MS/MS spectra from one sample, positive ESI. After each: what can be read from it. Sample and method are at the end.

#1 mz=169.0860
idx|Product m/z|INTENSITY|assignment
1|109.0649|100|C7H9O+
2|123.0804|48|C8H11O+
3|81.0701|44|C6H9+
4|111.0443|26|C6H7O2+
5|169.0858|18|C9H13O3+ (precursor)
6|127.0758|13|C7H11O2+
7|109.1012|11|
8|95.0855|10|C7H11+
9|107.0859|10|C8H11+
10|135.9705|9|
11|84.9600|9|
12|79.0541|7|C6H7+
13|69.0701|6|C5H9+
14|65.9582|6|
Result: C9H13O3+; most likely C9H12O3 as [M+H]+. No structure assigned. Observed at 406 s.
Candidates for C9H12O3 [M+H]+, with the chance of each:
- 3-methyl-2-(3-oxobutyl)-2H-furan-5-one, CC(=O)CCC1OC(=O)C=C1C (0.40)
- 3,5-dimethyl-5-(2-oxopropyl)furan-2-one, CC(=O)CC1(C)C=C(C)C(=O)O1 (0.10)
- CC(=O)CCC1=C(C)COC1=O (in silico) (0.05)
- other (0.45)

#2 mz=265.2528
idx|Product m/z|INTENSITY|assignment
1|265.2528|100|C18H33O+ (precursor)
2|69.0703|62|C5H9+
3|83.0858|59|C6H11+
4|95.0856|58|C7H11+
5|247.2423|55|C18H31+
6|81.0701|52|C6H9+
7|97.1013|51|C7H13+
8|121.1013|40|C9H13+
9|135.1170|38|C10H15+
10|109.1014|37|C8H13+
11|55.0548|29|C4H7+
12|149.1327|24|C11H17+
13|67.0546|24|C5H7+
14|107.0856|22|C8H11+
Result: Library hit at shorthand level: FA 18:1 | C18H34O2 | [M+H-H2O]+. The chain is known only by its carbons and double bonds. Compound class: fatty acid. Observed at 407 s.

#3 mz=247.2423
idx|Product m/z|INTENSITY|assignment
1|247.2426|100|C18H31+ (precursor)
2|121.1014|51|C9H13+
3|124.0870|49|
4|149.1327|45|C11H17+
5|135.1171|44|C10H15+
6|95.0858|40|C7H11+
7|93.0701|34|C7H9+
8|81.0701|34|C6H9+
9|107.0855|29|C8H11+
10|163.1482|26|C12H19+
11|109.1015|23|C8H13+
12|67.0546|17|C5H7+
13|191.1795|14|C14H23+
14|79.0544|13|C6H7+
Result: The ion is C18H31+. Observed at 407 s.

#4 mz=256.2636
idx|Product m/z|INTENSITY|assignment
1|256.2641|100|C16H34NO+ (precursor)
2|144.1386|48|C8H18NO+
3|140.0684|12|
4|57.0703|9|C4H9+
5|137.0961|9|
6|232.9293|9|
7|226.1107|7|
8|71.0860|5|C5H11+
9|57.0678|4|
Result: C16H34NO+; most likely C16H33NO as [M+H]+. No structure assigned. Observed at 407 s.
Candidates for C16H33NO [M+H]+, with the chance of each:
- N-(6-methylheptyl)octanamide, CCCCCCCC(=O)NCCCCCC(C)C (0.39)
- N-octyloctanamide, CCCCCCCCNC(=O)CCCCCCC (0.03)
- other (0.58)

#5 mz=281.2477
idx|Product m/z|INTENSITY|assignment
1|95.0856|100|C7H11+
2|69.0703|77|C5H9+
3|81.0701|77|C6H9+
4|97.1014|66|C7H13+
5|83.0858|66|C6H11+
6|71.0859|64|C5H11+
7|109.1013|60|C8H13+
8|99.0805|45|C6H11O+
9|67.0547|40|C5H7+
10|55.0548|37|C4H7+
11|57.0704|30|C4H9+
12|123.1170|29|C9H15+
13|57.0341|29|C3H5O+
14|281.2479|27|C18H33O2+ (precursor)
Result: The ion is C18H33O2+. Likely class: Fatty Acyls. Observed at 418 s.

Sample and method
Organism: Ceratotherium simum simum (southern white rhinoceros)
Mass spectrometer: Q Exactive
Study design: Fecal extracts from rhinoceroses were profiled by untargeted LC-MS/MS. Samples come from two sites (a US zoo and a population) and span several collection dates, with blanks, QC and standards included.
Latitude and longitude as deposited: 32.88 N, 117.23 W
Setting: zoo
Sex: female
Material: feces
Extract: methanol-water (1:1)
Method: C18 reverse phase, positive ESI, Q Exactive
Health: healthy
Data set: SD Zoo - Rhino fecal samples 2019
